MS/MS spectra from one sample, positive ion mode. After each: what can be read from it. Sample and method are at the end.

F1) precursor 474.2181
# above 50% of base peak
132.102 [C6H14NO2+] 86.097 [C5H12N+]
# 10-50%
244.129
# below 10%
133.105 163.060 [C6H11O5+] 276.090 145.050 [C6H9O4+] 147.076 294.101 130.050 [C5H8NO3+] 245.132 87.100 85.029 129.103 91.040 127.040 228.069 150.059
Call: The ion is C18H36NO13+. This ion alone may not settle the call. It comes off at 0.3 min.

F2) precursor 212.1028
# above 50% of base peak
125.071 [C6H9N2O+ (loss of C3H5NO2)]
# 10-50%
116.071 [C5H10NO2+ (loss of C4H4N2O)] 70.066 195.076 [C9H11N2O3+ (loss of NH3)] 72.082 [C4H10N+ (loss of C5H4N2O3)]
# below 10%
153.066 [C7H9N2O2+ (loss of C2H5NO)] 126.074 166.098
Call: Ion C9H14N3O3+, likely [M+H]+ of C9H13N3O3; structure open. It comes off at 0.4 min.

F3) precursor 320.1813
# above 50% of base peak
173.128 [C8H17N2O2+ (loss of C5H9NO4)]
# 10-50%
86.097 [C5H12N+] 128.107 [C7H14NO+ (loss of C6H12N2O5)] 120.081 [C8H10N+]
# below 10%
87.056 [C3H7N2O+] 143.118 [C7H15N2O+ (loss of C6H11NO5)] 174.130 130.050 105.067 102.055 87.101
Call: Ion C13H26N3O6+, likely [M+H]+ of C13H25N3O6; structure open. It comes off at 0.5 min.
Ranked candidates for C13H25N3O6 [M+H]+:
  Ser-Ile-Thr, CCC(C)C(NC(=O)C(N)CO)C(=O)NC(C(=O)O)C(C)O, p=0.26
  Ser-Leu-Thr, CC(C)CC(NC(=O)C(N)CO)C(=O)NC(C(=O)O)C(C)O, p=0.11
  not listed, p=0.63

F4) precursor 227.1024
# above 50% of base peak
181.097 [C9H13N2O2+ (loss of CH2O2)] 84.045 [C4H6NO+ (loss of C6H9NO3)] 70.066
# 10-50%
116.071 [C5H10NO2+ (loss of C5H5NO2)] 125.071 [C6H9N2O+ (loss of C4H6O3)] 209.092 [C10H13N2O3+ (loss of H2O)]
# below 10%
182.100 153.102 [C8H13N2O+ (loss of C2H2O3)] 120.081 [C8H10N+ (loss of C2H5NO4)] 110.073 86.098 72.081 130.087 84.080
Call: The ion is C10H15N2O4+. Likely class: Carboxylic acids and derivatives. It comes off at 0.6 min.

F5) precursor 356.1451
# above 50% of base peak
181.097 [C9H13N2O2+ (loss of C6H9NO5)] 244.129 [C10H18N3O4+ (loss of C5H4O3)] 147.077 [C5H11N2O3+]
# 10-50%
70.066 [C4H8N+] 209.092 [C10H13N2O3+ (loss of C5H9NO4)] 84.045 [C4H6NO+] 130.050 [C5H8NO3+] 227.102 [C10H15N2O4+ (loss of C5H7NO3)] 148.060 [C5H10NO4+] 245.131
# below 10%
182.099 86.097 [C5H12N+] 129.103 [C6H13N2O+] 120.080 [C8H10N+] 102.055 [C4H8NO2+] 215.137 163.075 [C10H11O2+ (loss of C5H11N3O5)] 143.117 [C7H15N2O+]
Call: Ion C15H22N3O7+, likely [M+H]+ of C15H21N3O7; structure open. It comes off at 0.6 min.
Ranked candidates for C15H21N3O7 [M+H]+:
  O=C(O)CCC(NC(=O)C1CCCN1C(=O)C1CCC(=O)N1)C(=O)O (in silico), p=0.15
  not listed, p=0.85

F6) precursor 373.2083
# above 50% of base peak
215.138 [C10H19N2O3+ (loss of C6H10N2O3)]
# 10-50%
127.087 [C6H11N2O+] 70.066 [C4H8N+] 216.125 155.081 [C7H11N2O2+] 216.137
# below 10%
169.134 [C9H17N2O+] 116.071 [C5H10NO2+] 293.149 [C15H21N2O4+ (loss of CH8N2O2)] 113.070 [C5H9N2O+] 131.081 [C5H11N2O2+] 84.045 [C4H6NO+] 150.092 [C9H12NO+] 181.096 [C9H13N2O2+ (loss of C7H16N2O4)] 198.114 [C10H16NO3+ (loss of C6H13N3O3)] 86.097 [C5H12N+] 209.093 199.114
Call: Ion C16H29N4O6+, likely [M+H]+ of C16H28N4O6; structure open. It comes off at 0.8 min.
Ranked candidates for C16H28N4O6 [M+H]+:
  CC(C)C(NC(=O)C1CCCN1C(=O)C(NC(=O)CN)C(C)O)C(=O)O (in silico), p=0.12
  not listed, p=0.88

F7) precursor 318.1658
# above 50% of base peak
143.118 [C7H15N2O+ (loss of C6H9NO5)] 86.097 [C5H12N+] 132.102 [C6H14NO2+ (loss of C7H10N2O4)]
# 10-50%
84.045 [C4H6NO+] 141.066 [C6H9N2O2+ (loss of C7H15NO4)] 189.122 102.056 [C4H8NO2+] 173.128 [C8H17N2O2+ (loss of C5H7NO4)] 169.062 [C7H9N2O3+ (loss of C6H15NO3)] 149.059 [C9H9O2+ (loss of C4H15N3O4)] 116.071 [C5H10NO2+]
# below 10%
188.071 [C11H10NO2+ (loss of C2H14N2O4)] 113.070 [C5H9N2O+] 159.079 150.062 110.069 96.044 [C5H6NO+] 70.065 [C4H8N+]
Call: Ion C13H24N3O6+, likely [M+H]+ of C13H23N3O6; structure open. It comes off at 0.9 min.
Ranked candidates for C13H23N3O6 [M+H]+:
  Glu-Gly-Leu, CC(C)CC(NC(=O)CNC(=O)C(N)CCC(=O)O)C(=O)O, p=0.17
  Glu-Gly-Ile, CCC(C)C(NC(=O)CNC(=O)C(N)CCC(=O)O)C(=O)O, p=0.04
  not listed, p=0.79

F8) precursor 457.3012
# above 50% of base peak
116.071 [C5H10NO2+] 229.154 [C11H21N2O3+]
# 10-50%
86.097 [C5H12N+] 230.157
# below 10%
117.074 244.129 [C10H18N3O4+] 70.066 215.138 230.112 127.087 147.076 213.125 245.111 188.071
Call: The ion is C22H41N4O6+. It comes off at 1.1 min.

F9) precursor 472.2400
# above 50% of base peak
244.129 [C10H18N3O4+]
# 10-50%
147.076 [C5H11N2O3+] 229.155 [C11H21N2O3+] 116.071 [C5H10NO2+] 201.123 [C9H17N2O3+] 86.096 [C5H12N+] 227.104 70.066 245.133 360.158 130.049 [C5H8NO3+]
# below 10%
263.104 216.123 [C10H18NO4+] 199.106 126.055 [C6H8NO2+] 215.137 211.142 202.124
Call: Ion C20H34N5O8+, likely [M+H]+ of C20H33N5O8; structure open. It comes off at 1.2 min.

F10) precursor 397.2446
# above 50% of base peak
187.108 [C8H15N2O3+] 284.160 [C13H22N3O4+ (loss of C6H11NO)]
# 10-50%
213.123 [C10H17N2O3+ (loss of C9H16N2O2)] 159.077 [C6H11N2O3+] 70.066 285.164 116.070 [C5H10NO2+] 86.097 [C5H12N+] 183.148 301.114 188.110
# below 10%
120.082 [C8H10N+] 136.077 126.054 [C6H8NO2+] 187.069 211.146 127.057 195.110
Call: Ion C19H33N4O5+, likely [M+H]+ of C19H32N4O5; structure open. It comes off at 1.4 min.
Ranked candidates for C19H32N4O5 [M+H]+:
  CCC(C)C(N)C(=O)N1CCCC1C(=O)N1CCCC1C(=O)NC(C)C(=O)O (in silico), p=0.09
  CC(C)CC(N)C(=O)N1CCCC1C(=O)N1CCCC1C(=O)NC(C)C(=O)O (in silico), p=0.08
  not listed, p=0.83

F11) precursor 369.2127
# above 50% of base peak
155.081 [C7H11N2O2+] 127.087 [C6H11N2O+]
# 10-50%
116.071 [C5H10NO2+] 188.072 70.067
# below 10%
156.082 129.102 [C6H13N2O+] 226.153 146.060 [C9H8NO+] 128.093 254.149 144.081 [C10H10N+] 72.081 [C4H10N+] 213.124 [C10H17N2O3+ (loss of C7H12N2O2)] 169.136 71.069 215.136 255.149
Call: Ion C17H29N4O5+, likely [M+H]+ of C17H28N4O5; structure open. It comes off at 1.9 min.
Ranked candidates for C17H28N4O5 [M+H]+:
  CC(C)C(NC(=O)C1CCCN1C(=O)CN)C(=O)N1CCCC1C(=O)O (in silico), p=0.18
  not listed, p=0.82

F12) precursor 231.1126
# above 50% of base peak
158.096 [C11H12N+ (loss of C2H3NO2)]
# 10-50%
143.073 [C10H9N+•] 168.082 130.066 [C9H8N+ indolylmethyl (quinolinium)] 116.070 154.067 156.080 144.080 157.089 [C11H11N+•]
# below 10%
146.063 159.100 84.083 86.097 167.074 170.059 196.074 117.056 129.104
Call: Putatively Tetrahydroharman-3-carboxylic acid (C13H14N2O2, [M+H]+): CC1NC(C(=O)O)Cc2c1[nH]c1ccccc21. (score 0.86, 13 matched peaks). It comes off at 1.9 min.

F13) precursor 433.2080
# above 50% of base peak
155.082 [C7H11N2O2+] 127.087 [C6H11N2O+]
# 10-50%
136.075 [C8H10NO+] 116.071 [C5H10NO2+] 70.066 229.155 [C11H21N2O3+]
# below 10%
318.143 128.089 233.126 263.135 [C9H19N4O5+ (loss of C12H10O)] 279.135 [C14H19N2O4+ (loss of C7H10N2O2)] 183.153 156.084 197.129 [C10H17N2O2+] 86.096 [C5H12N+] 120.081 [C8H10N+] 290.152 130.086 [C6H12NO2+]
Call: Ion C21H29N4O6+, likely [M+H]+ of C21H28N4O6; structure open. It comes off at 2.3 min.
Ranked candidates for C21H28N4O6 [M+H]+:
  NCC(=O)N1CCCC1C(=O)NC(Cc1ccc(O)cc1)C(=O)N1CCCC1C(=O)O (in silico), p=0.22
  not listed, p=0.78

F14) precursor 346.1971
# above 50% of base peak
86.097 [C5H12N+] 187.108 [C8H15N2O3+ (loss of C7H13NO3)] 110.072 [C5H8N3+] 235.119
# 10-50%
70.067 201.124 [C9H17N2O3+ (loss of C6H11NO3)] 142.086 [C7H12NO2+] 233.111 116.071 [C5H10NO2+] 183.113 [C9H15N2O2+ (loss of C6H13NO4)] 127.088 155.091 152.071 [C8H10NO2+ (loss of C7H18N2O4)] 215.100 198.077 173.092 [C7H13N2O3+ (loss of C8H15NO3)] 266.127 207.124
Call: Ion C15H28N3O6+, likely [M+H]+ of C15H27N3O6; structure open. It comes off at 2.5 min.

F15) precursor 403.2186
# above 50% of base peak
201.123 [C9H17N2O3+]
# 10-50%
86.097 [C5H12N+] 156.102 [C8H14NO2+] 129.103 [C6H13N2O+] 141.102 [C7H13N2O+] 202.127 308.158 175.107 116.071 [C5H10NO2+]
# below 10%
118.088 110.072 [C5H8N3+] 183.114 70.068 184.095 229.117 [C10H17N2O4+ (loss of C7H14N2O3)] 262.154 157.102 [C12H13+] 88.041
Call: Ion C17H31N4O7+, likely [M+H]+ of C17H30N4O7; structure open. It comes off at 2.7 min.
Ranked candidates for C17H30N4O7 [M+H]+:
  CC(C)CC(NC(=O)C(N)CC(=O)O)C(=O)NCC(=O)NC(C(=O)O)C(C)C (in silico), p=0.05
  CCC(C)C(NC(=O)C(N)CC(=O)O)C(=O)NCC(=O)NC(C(=O)O)C(C)C (in silico), p=0.05
  not listed, p=0.90

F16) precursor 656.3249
# above 50% of base peak
217.118 [C9H17N2O4+] 212.103 [C9H14N3O3+]
# 10-50%
428.214 184.107 [C8H14N3O2+] 429.217 331.161 314.170 [C14H24N3O5+]
# below 10%
314.136 201.123 [C9H17N2O3+] 218.121 244.129 [C10H18N3O4+] 155.082 [C7H11N2O2+] 167.082 [C8H11N2O2+] 70.066 [C4H8N+] 213.117 195.076 [C9H11N2O3+] 230.113 [C9H16N3O4+] 215.138
Call: Ion C28H46N7O11+, likely [M+H]+ of C28H45N7O11; structure open. It comes off at 2.7 min.

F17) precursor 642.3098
# above 50% of base peak
212.103 [C9H14N3O3+] 327.167 [C14H23N4O5+]
# 10-50%
230.114 [C9H16N3O4+] 184.109 [C8H14N3O2+] 167.082 [C8H11N2O2+] 310.141 155.082 [C7H11N2O2+] 86.097 [C5H12N+] 328.168 213.106
# below 10%
244.130 203.066 [C7H11N2O5+] 341.181 268.167 196.061 [C9H10NO4+] 316.151 70.066 [C4H8N+] 217.132
Call: Ion C27H44N7O11+, likely [M+H]+ of C27H43N7O11; structure open. It comes off at 2.8 min.

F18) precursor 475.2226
# above 50% of base peak
229.155 [C11H21N2O3+]
# 10-50%
171.077 [C7H11N2O3+] 219.080 70.066 230.158
# below 10%
183.149 [C10H19N2O+] 153.066 [C7H9N2O2+] 104.053 [C4H10NS+] 159.059 172.080 217.133 126.055 220.082
Call: The ion is C20H35N4O7S+. It comes off at 3.1 min.

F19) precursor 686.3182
# above 50% of base peak
247.111 [C10H19N2O3S+] 212.103 [C9H14N3O3+]
# 10-50%
458.205 243.134 [C11H19N2O4+] 230.114 184.109 [C8H14N3O2+] 248.115 684.346 356.218 [C17H30N3O5+] 70.067 341.181 201.124 [C9H17N2O3+]
# below 10%
361.154 229.153 327.131 [C13H19N4O6+] 213.120 [C5H17N4O5+] 217.119 [C9H17N2O4+] 215.138 [C10H19N2O3+]
Call: Ion C29H48N7O10S+, likely [M+H]+ of C29H47N7O10S; structure open. It comes off at 3.2 min.

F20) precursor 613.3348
# above 50% of base peak
369.212 [C17H29N4O5+] 215.139 [C10H19N2O3+]
# 10-50%
272.160 [C12H22N3O4+] 155.081 [C7H11N2O2+] 370.217 217.133 [C13H17N2O+] 245.127 [C12H15N5O+•] 197.129 [C10H17N2O2+] 169.134 [C9H17N2O+] 216.141 613.331 [C31H45N6O7+ precursor] 312.191 [C13H24N6O3+•] 326.207 [C16H28N3O4+]
# below 10%
229.154 [C11H21N2O3+] 516.280 70.066 330.202 323.209
Call: Ion C31H45N6O7+, likely [M+H]+ of C31H44N6O7; structure open. It comes off at 3.4 min.
Ranked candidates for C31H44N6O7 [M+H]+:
  CC(C)C(NC(=O)C1CCCN1C(=O)CNC(=O)C1CCCN1C(=O)C(Cc1ccccc1)NC(=O)C1CCCN1)C(=O)O (in silico), p=0.22
  not listed, p=0.78

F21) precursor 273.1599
# above 50% of base peak
168.081 [C12H10N+ (loss of C4H11NO2)] 144.081 [C10H10N+ (loss of C6H11NO2)] 196.112 [C14H14N+ (loss of C2H7NO2)]
# 10-50%
200.143 [C14H18N+ (loss of C2H3NO2)] 130.065 [C9H8N+ (loss of C7H13NO2)] 214.086 [C13H12NO2+ (loss of C3H9N)] 154.065 [C11H8N+ (loss of C5H13NO2)] 156.081 [C11H10N+ (loss of C5H11NO2)] 181.088 256.135 196.076 [C13H10NO+ (loss of C3H11NO)] 210.126 167.074 169.086 170.097 [C12H12N+ (loss of C4H9NO2)] 182.096 [C13H12N+ (loss of C3H9NO2)]
# below 10%
143.073 158.097 [C11H12N+ (loss of C5H9NO2)]
Call: Ion C16H21N2O2+, likely [M+H]+ of C16H20N2O2; structure open. It comes off at 3.4 min.
Ranked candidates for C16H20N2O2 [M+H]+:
  CC(C)CC1NC(C(=O)O)Cc2c1[nH]c1ccccc21, p=0.25
  CCCCC1NC(C(=O)O)Cc2c1[nH]c1ccccc21, p=0.06
  CC(C)=CCc1[nH]c2ccccc2c1CC(N)C(=O)O, p=0.04
  not listed, p=0.65

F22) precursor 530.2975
# above 50% of base peak
155.081 [C7H11N2O2+] 217.133 [C13H17N2O+] 229.154 [C11H21N2O3+]
# 10-50%
127.087 [C6H11N2O+] 245.129 [C14H17N2O2+] 70.067 120.081 [C8H10N+] 274.156 [C17H22O3+•] 302.148 [C13H22N2O6+•] 387.239 [C21H31N4O3+ (loss of C6H9NO3)] 286.180 [C18H24NO2+] 383.228 [C18H31N4O5+ (loss of C9H9NO)] 213.124 [C10H17N2O3+] 268.164 218.136 530.296 [C27H40N5O6+ precursor] 360.190 263.138 [C12H17N5O2+•]
Call: Ion C27H40N5O6+, likely [M+H]+ of C27H39N5O6; structure open. Likely class: Polypeptides. It comes off at 3.6 min.
Ranked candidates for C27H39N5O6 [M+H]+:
  CCC(C)C(NC(=O)C1CCCN1C(=O)CNC(=O)C1CCCN1C(=O)C(N)Cc1ccccc1)C(=O)O, p=0.30
  CC(C)CC(NC(=O)C1CCCN1C(=O)CNC(=O)C1CCCN1C(=O)C(N)Cc1ccccc1)C(=O)O (in silico), p=0.07
  not listed, p=0.63

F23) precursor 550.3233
# above 50% of base peak
229.155 [C11H21N2O3+]
# 10-50%
326.207 [C16H28N3O4+] 230.157 183.151 211.144 [C11H19N2O2+] 70.067
# below 10%
342.238 [C17H32N3O4+] 181.099 209.091 337.106 86.096 [C5H12N+] 327.210 343.243 294.181 391.235 195.113
Call: Ion C27H44N5O7+, likely [M+H]+ of C27H43N5O7; structure open. It comes off at 3.9 min.

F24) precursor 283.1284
# above 50% of base peak
139.050 [C6H7N2O2+ (loss of C7H12O3)] 177.102 [C10H13N2O+ (loss of C3H6O4)] 223.108 [C11H15N2O3+ (loss of C2H4O2)] 121.039 [C6H5N2O+ (loss of C7H14O4)]
# 10-50%
135.056 [C7H7N2O+ (loss of C6H12O4)] 109.040 [C5H5N2O+ (loss of C8H14O4)]
# below 10%
167.045 [C7H7N2O3+ (loss of C6H12O2)] 195.113 [C10H15N2O2+ (loss of C3H4O3)] 122.043 108.032 178.105 181.060 [C8H9N2O3+ (loss of C5H10O2)] 221.129 [C12H17N2O2+ (loss of CH2O3)] 140.055 224.106 93.044 [C5H5N2+ (loss of C8H14O5)] 108.065 [C3H10NO3+ (loss of C10H9NO2)] 149.107 [C9H13N2+ (loss of C4H6O5)]
Call: Ion C13H19N2O5+, likely [M+H]+ of C13H18N2O5; structure open. It comes off at 4.2 min.

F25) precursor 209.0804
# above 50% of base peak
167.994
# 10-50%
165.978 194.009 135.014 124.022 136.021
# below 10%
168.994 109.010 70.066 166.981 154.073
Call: Unknown. It comes off at 4.4 min.

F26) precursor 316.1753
# above 50% of base peak
149.059 [C9H9O2+ (loss of C6H17NO4)] 105.034 [C7H5O+]
# 10-50%
147.117 [C11H15+ (loss of C4H11NO6)] 133.101 [C10H13+ (loss of C5H13NO6)] 106.051 193.122 [C12H17O2+ (loss of C3H9NO4)] 105.070 [C8H9+] 151.074 234.149 [C14H20NO2+ (loss of CH6O4)] 95.086 [C7H11+] 196.098 109.065 [C7H9O+] 165.127 [C11H17O+ (loss of C4H9NO5)] 137.060 [C8H9O2+ (loss of C7H17NO4)] 150.063 119.084 168.102 [C9H14NO2+ (loss of C6H12O4)] 175.111
Call: The ion is C15H26NO6+. It comes off at 4.5 min.

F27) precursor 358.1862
# above 50% of base peak
130.050 [C5H8NO3+] 84.045 [C4H6NO+]
# 10-50%
148.060 [C5H10NO4+] 102.055 [C4H8NO2+] 147.116 [C11H15+] 163.076 [C10H11O2+ (loss of C7H17NO5)] 248.164 105.034 [C7H5O+] 133.102 [C10H13+] 193.121 165.128 [C11H17O+ (loss of C6H11NO6)] 105.071 [C8H9+] 175.111 119.086 [C9H11+]
# below 10%
109.065 [C7H9O+] 91.054 [C7H7+] 137.060 [C8H9O2+] 149.064
Call: The ion is C17H28NO7+. It comes off at 4.6 min.

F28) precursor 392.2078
# above 50% of base peak
136.075 [C8H10NO+] 165.055 [C9H9O3+]
# 10-50%
182.082 [C9H12NO3+] 123.044 [C7H7O2+] 147.118 119.049 [C8H7O+] 193.122 [C12H17O2+ (loss of C9H13NO4)] 147.044 [C9H7O2+]
# below 10%
121.064 105.070 223.182 137.059 [C8H9O2+] 124.047 328.191 151.112 99.044 133.101
Call: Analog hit: a known compound | CCCCCCCCCC(=O)N=C(Cc1ccc(O)cc1)C(=O)O | [M+H]+ | delta +58.0055 | +C2H2O2. So [M+H]+ of C21H29NO6. The link is tentative. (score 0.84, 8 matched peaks). It comes off at 5.1 min.

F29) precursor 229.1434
# above 50% of base peak
147.117 [C11H15+ (loss of CH6O4)] 133.101 [C10H13+ (loss of C2H8O4)] 105.070 [C8H9+ (loss of C4H12O4)]
# 10-50%
91.055 [C7H7+ (loss of C5H14O4)] 119.085 [C9H11+ (loss of C3H10O4)] 81.071 95.087 79.055 [C6H7+ (loss of C6H14O4)] 137.060 107.085 [C8H11+ (loss of C4H10O4)] 93.071 [C7H9+ (loss of C5H12O4)] 133.065 [C9H9O+ (loss of C3H12O3)] 109.066 [C7H9O+ (loss of C5H12O3)] 131.087 165.127 [C11H17O+ (loss of CH2O2 + H2O)] 193.121 175.111 [C12H15O+ (loss of 3 H2O)] 123.117 [C9H15+ (loss of C3H6O4)]
Call: Ion C12H21O4+, likely [M+H]+ of C12H20O4; structure open. It comes off at 5.2 min.

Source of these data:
Organism or sample type: Homo sapiens
Acquired on: maXis
Clinical group: preterm infant
Material: milk feed
Method: C18 RP-UHPLC, positive mode, Bruker maXis
Title: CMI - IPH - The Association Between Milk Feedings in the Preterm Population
